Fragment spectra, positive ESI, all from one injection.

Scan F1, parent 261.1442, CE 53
S [> 40 %] at m/z 86.096 [C5H12N+]	132.102 [C6H14NO2+].
W [≤ 10 %] at m/z 69.070	84.044 [C4H6NO+]	87.100	106.086	133.105	157.134	216.123	244.117.
Call: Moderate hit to gamma-Glutamylleucine, CC(C)CC(N=C(O)CCC(N)C(=O)O)C(=O)O; C11H20N2O5 as [M+H]+. The formula is firmer than the structure. Class: Carboxylic acids and derivatives. Observed at 10.8 min.

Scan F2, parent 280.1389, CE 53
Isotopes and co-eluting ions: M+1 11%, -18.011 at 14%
S [> 40 %] at m/z 216.123 [C10H18NO4+ (loss of CH2O2 + H2O)]	262.128 [C11H20NO6+ (loss of H2O)].
M [10–40 %] at m/z 62.929	72.081 [C4H10N+]	84.081 [C5H10N+]	118.086 [C5H12NO2+]	198.112 [C10H16NO3+ (loss of CH6O4)]	235.050	244.118 [C11H18NO5+ (loss of 2 H2O)]	263.131.
Call: Ion C11H22NO7+, likely [M+H]+ of C11H21NO7; structure open. Confidence 0.96. Observed at 10.8 min.
Possible structures for C11H21NO7 [M+H]+ (probability): N-(1-Deoxy-1-fructosyl)valine, CC(C)C(NCC1(O)OC(CO)C(O)C1O)C(=O)O 0.15; CC(C)C(NCC(=O)C(O)C(O)C(O)CO)C(=O)O 0.08; N-(1-deoxy-fructopyranos-1-yl)-valine betaine, CC(C)C(NCC1(O)OCC(O)C(O)C1O)C(=O)O 0.07; not listed 0.70

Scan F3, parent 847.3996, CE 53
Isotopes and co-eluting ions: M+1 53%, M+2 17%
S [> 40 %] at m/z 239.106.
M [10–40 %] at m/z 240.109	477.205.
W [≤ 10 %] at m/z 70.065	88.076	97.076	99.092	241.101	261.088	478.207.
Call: No confident match or formula. Observed at 10.8 min.

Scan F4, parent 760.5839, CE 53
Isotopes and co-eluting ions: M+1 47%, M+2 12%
S [> 40 %] at m/z 184.073 [C5H15NO4P+].
M [10–40 %] at m/z 86.097 [C5H12N+]	98.984 [H4O4P+]	125.000 [C2H6O4P+].
W [≤ 10 %] at m/z 60.081 [C3H10N+]	71.073	92.060	185.077	283.068	760.585 [precursor].
Call: Lipid: PC 34:1 (C42H82NO8P, [M+H]+). Only the total of carbons and double bonds is known. Observed at 10.8 min.

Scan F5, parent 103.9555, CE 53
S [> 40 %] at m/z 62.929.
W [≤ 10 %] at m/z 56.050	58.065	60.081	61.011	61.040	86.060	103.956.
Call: Unknown. Observed at 10.8 min.

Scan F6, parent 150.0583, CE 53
S [> 40 %] at m/z 56.050 [C3H6N+ (loss of C2H6O2S)]	61.011 [C2H5S+ (loss of C3H7NO2)]	104.053 [C4H10NS+ (loss of CH2O2)]	133.032 [C5H9O2S+ (loss of NH3)].
M [10–40 %] at m/z 87.026 [C4H7S+ (loss of CH5NO2)]	102.055 [C4H8NO2+ (loss of CH4S)]	150.058 [precursor].
W [≤ 10 %] at m/z 64.927	74.024 [C2H4NO2+ (loss of C3H8S)]	74.060 [C3H8NO+ (loss of C2H4OS)].
Call: Neutral formula C5H11NO2S ([M+H]+); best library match Methionine, SMILES CSCCC(N)C(=O)O. Observed at 10.8 min.

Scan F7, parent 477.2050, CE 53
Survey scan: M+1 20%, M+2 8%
S [> 40 %] at m/z 239.106 [C8H19N2O4S+].
W [≤ 10 %] at m/z 56.050	70.065 [C4H8N+]	84.081	88.076	97.076	99.092	131.118 [C6H15N2O+]	152.038	240.109.
Call: Composition C16H37N4O8S2+; not identified further. Likely class: Diazinanes. Confidence 0.99. Observed at 10.9 min.

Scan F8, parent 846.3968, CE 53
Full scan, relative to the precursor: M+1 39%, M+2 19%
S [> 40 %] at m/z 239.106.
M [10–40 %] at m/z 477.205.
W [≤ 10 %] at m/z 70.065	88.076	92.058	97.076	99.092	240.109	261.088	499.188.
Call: No confident match or formula. Observed at 10.9 min.

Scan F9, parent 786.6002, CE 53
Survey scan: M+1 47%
S [> 40 %] at m/z 184.073 [C5H15NO4P+].
M [10–40 %] at m/z 71.073	86.097 [C5H12N+]	98.984 [H4O4P+]	125.000 [C2H6O4P+].
W [≤ 10 %] at m/z 60.081 [C3H10N+]	104.107	136.062	185.077	786.596 [precursor].
Call: Lipid: PC 36:2 (C44H84NO8P, [M+H]+). Only the total of carbons and double bonds is known. Observed at 10.9 min.

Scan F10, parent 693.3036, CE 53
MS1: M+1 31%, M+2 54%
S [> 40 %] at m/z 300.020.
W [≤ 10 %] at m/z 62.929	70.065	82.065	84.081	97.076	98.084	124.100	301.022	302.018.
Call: Not annotated. Observed at 11.0 min.

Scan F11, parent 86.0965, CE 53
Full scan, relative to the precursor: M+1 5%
S [> 40 %] at m/z 69.070 [C5H9+ (loss of NH3)]	86.097 [precursor].
M [10–40 %] at m/z 56.050 [C3H6N+ (loss of C2H6)]	57.058.
W [≤ 10 %] at m/z 53.002	58.061	58.065 [C3H8N+ (loss of C2H4)]	67.054	70.065 [C4H8N+ (loss of CH4)]	70.073.
Call: Composition C5H12N+; not identified further. May be an in-source fragment. Confidence 1.00. Observed at 11.0 min.

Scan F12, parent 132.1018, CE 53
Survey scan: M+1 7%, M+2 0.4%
S [> 40 %] at m/z 86.097 [C5H12N+ (loss of CH2O2)].
M [10–40 %] at m/z 69.070 [C5H9+ (loss of CH5NO2)].
W [≤ 10 %] at m/z 57.057	61.011	62.929	85.028	87.026	87.100	132.102 [precursor].
Call: Composition C6H14NO2+; not identified further. Likely class: Carboxylic acids and derivatives. May be an in-source fragment. Confidence 1.00. Observed at 11.0 min.

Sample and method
Acquired on: Thermo Q Exactive Orbitrap
Run type: pooled QC
Method: MS/MS positive mode
Sample metadata: chromatography: HILIC; SeQuant ZIC-pHILIC (150 x 4.2 mm, 5 um); material: Cultured cells
Project: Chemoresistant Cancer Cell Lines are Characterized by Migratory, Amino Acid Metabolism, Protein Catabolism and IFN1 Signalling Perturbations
